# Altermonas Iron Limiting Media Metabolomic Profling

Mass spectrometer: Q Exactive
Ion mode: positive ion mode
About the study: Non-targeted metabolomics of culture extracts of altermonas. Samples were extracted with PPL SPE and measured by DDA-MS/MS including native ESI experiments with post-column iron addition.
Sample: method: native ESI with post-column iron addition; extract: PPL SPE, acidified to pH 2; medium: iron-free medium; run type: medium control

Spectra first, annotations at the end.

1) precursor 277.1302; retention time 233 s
strong (>30%): 163.0615 [C7H7N4O+] 164.0455 [C7H6N3O2+] 231.1241 [C12H15N4O+ loss of CH2O2] 277.1296 [C13H17N4O3+ (precursor)]
medium (5-30%): 136.0506 [C6H6N3O+] 213.1135 [C12H13N4+ loss of CH2O2 + H2O]
weak (<5%): 233.1396 [C12H17N4O+ loss of CO2]
2) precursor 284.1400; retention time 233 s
strong (>30%): 130.0653 [C9H8N+ indolylmethyl (quinolinium)]
medium (5-30%): 132.0809 [C9H10N+ from *Cc1c[nH]c2ccccc12] 170.0601 [C11H8NO+] 284.1395 [C16H18N3O2+ (precursor)]
3) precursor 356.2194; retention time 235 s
strong (>30%): 86.0971 [C5H12N+] 132.1021 [C6H14NO2+] 197.1287 [C10H17N2O2+]
medium (5-30%): 84.0450 [C4H6NO+] 98.0606 [C5H8NO+] 126.0552 [C6H8NO2+] 129.0661 [C5H9N2O2+] 211.1441 [C11H19N2O2+] 225.1237 [C11H17N2O3+] 229.1549 [C11H21N2O3+]
4) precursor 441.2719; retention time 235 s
strong (>30%): 197.0922 [C9H13N2O3+] 198.0762 [C9H12NO4+]
medium (5-30%): 169.0972 [C8H13N2O2+] 170.0812 [C8H12NO3+] 183.1493 [C10H19N2O+] 265.1547 [C14H21N2O3+] 282.1812 [C14H24N3O3+] 310.1762 [C15H24N3O4+] 311.1602 [C15H23N2O5+] 424.2443 [C21H34N3O6+ loss of NH3]
5) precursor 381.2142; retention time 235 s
strong (>30%): 110.0717 [C5H8N3+] 222.1238 [C11H16N3O2+] 250.1187 [C12H16N3O3+] 381.2135 [C18H29N4O5+ (precursor)]
medium (5-30%): 268.1292 [C12H18N3O4+]
weak (<5%): 86.0970 [C5H12N+]
6) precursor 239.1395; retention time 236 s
strong (>30%): 100.0761 [C5H10NO+] 193.1336 [C11H17N2O+ loss of CH2O2] 211.1441 [C11H19N2O2+ loss of CO] 221.1284 [C12H17N2O2+ loss of H2O] 239.1389 [C12H19N2O3+ (precursor)]
medium (5-30%): 183.1492 [C10H19N2O+ loss of C2O2] 194.1008 198.1318
weak (<5%): 151.1230 [C9H15N2+ loss of C3H4O3] 165.1387 [C10H17N2+ loss of C2H2O3]
7) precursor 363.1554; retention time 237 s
strong (>30%): 170.0812 [C8H12NO3+] 198.0762 [C9H12NO4+]
medium (5-30%): 101.0238 [C4H5O3+] 124.0759 [C7H10NO+] 345.1448 [C18H21N2O5+ loss of H2O]
8) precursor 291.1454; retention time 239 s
strong (>30%): 98.0605 [C5H8NO+] 178.0612 [C8H8N3O2+] 245.1402 [C13H17N4O+ loss of CH2O2] 291.1451 [C14H19N4O3+ (precursor)]
medium (5-30%): 116.0709 [C5H10NO2+] 126.0551 [C6H8NO2+] 150.0663 [C7H8N3O+] 164.0819 [C8H10N3O+] 177.0771 [C8H9N4O+] 192.0768 [C9H10N3O2+ loss of C5H9NO]
9) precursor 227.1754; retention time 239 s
strong (>30%): 86.0970 [C5H12N+] 227.1748 [C12H23N2O2+ (precursor)]
medium (5-30%): 86.0606 [C4H8NO+] 114.0552 [C5H8NO2+] 114.0916 [C6H12NO+] 154.1590 [C10H20N+ loss of C2H3NO2] 181.1335 [C10H17N2O+ loss of C2H6O] 182.1540 [C11H20NO+ loss of CH3NO] 199.1805 [C11H23N2O+ loss of CO]
10) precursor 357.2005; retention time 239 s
strong (>30%): 86.0971 [C5H12N+] 194.1178 [C11H16NO2+] 222.1490 [C13H20NO2+] 240.1233 [C12H18NO4+] 265.1913 [C15H25N2O2+ loss of C2H4O4] 311.1967 [C16H27N2O4+ loss of CH2O2] 357.2023 [C17H29N2O6+ (precursor)]
medium (5-30%): 212.1287 [C11H18NO3+] 226.1074 [C11H16NO4+] 321.1812 [C17H25N2O4+ loss of 2 H2O]
11) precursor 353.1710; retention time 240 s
strong (>30%): 178.1228 [C11H16NO+] 307.1656 [C16H23N2O4+ loss of CH2O2]
medium (5-30%): 122.0603 [C7H8NO+] 136.0758 [C8H10NO+] 224.1282 [C12H18NO3+] 251.1027 [C12H15N2O4+] 353.1705 [C17H25N2O6+ (precursor)]
weak (<5%): 307.2008
12) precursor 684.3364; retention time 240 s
strong (>30%): 127.0869 [C6H11N2O+] 155.0816 [C7H11N2O2+] 263.1392 [C14H19N2O3+] 320.1609 337.1872
medium (5-30%): 86.0971 [C5H12N+] 169.1337 [C9H17N2O+] 266.1139 [C12H16N3O4+] 365.1825 422.2035 [C19H28N5O6+]

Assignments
1 (277.1302): The ion is C13H17N4O3+. Estimated probability 0.95.
2 (284.1400): Level 2: cyclo(L-Trp-L-Pro) | C16H17N3O2 | [M+H]+ | O=C1NC(Cc2c[nH]c3ccccc23)C(=O)N2CCCC12
3 (356.2194): The ion is C17H30N3O5+. Estimated probability 1.00.
4 (441.2719): Ion C21H37N4O6+, likely [M+H]+ of C21H36N4O6; structure open. Likely class: Carboxylic acids and derivatives.
5 (381.2142): Ion C18H29N4O5+, likely [M+H]+ of C18H28N4O5; structure open. Estimated probability 0.98.
6 (239.1395): Ion C12H19N2O3+, likely [M+H]+ of C12H18N2O3; structure open. Estimated probability 0.80.
Structure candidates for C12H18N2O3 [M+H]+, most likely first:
Flutimide, CC(C)C=C1N=C(CC(C)C)C(=O)N(O)C1=O (0.12)
something else (0.88)
7 (363.1554): Ion C18H23N2O6+, likely [M+H]+ of C18H22N2O6; structure open. Likely class: Carboxylic acids and derivatives. Estimated probability 1.00.
Structure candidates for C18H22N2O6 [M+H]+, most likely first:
O=C(O)CCC(=O)N1CCCC1C(=O)NC(Cc1ccccc1)C(=O)O (in silico) (0.19)
something else (0.81)
8 (291.1454): Ion C14H19N4O3+, likely [M+H]+ of C14H18N4O3; structure open. Likely class: Carboxylic acids and derivatives.
9 (227.1754): The ion is C12H23N2O2+. Likely class: Carboxylic acids and derivatives.
10 (357.2005): Ion C17H29N2O6+, likely [M+H]+ of C17H28N2O6; structure open. Likely class: Carboxylic acids and derivatives.
11 (353.1710): Ion C17H25N2O6+, likely [M+H]+ of C17H24N2O6; structure open. Likely class: Carboxylic acids and derivatives. Estimated probability 0.71.
12 (684.3364): Ion C33H46N7O9+, likely [M+H]+ of C33H45N7O9; structure open. Likely class: Carboxylic acids and derivatives.
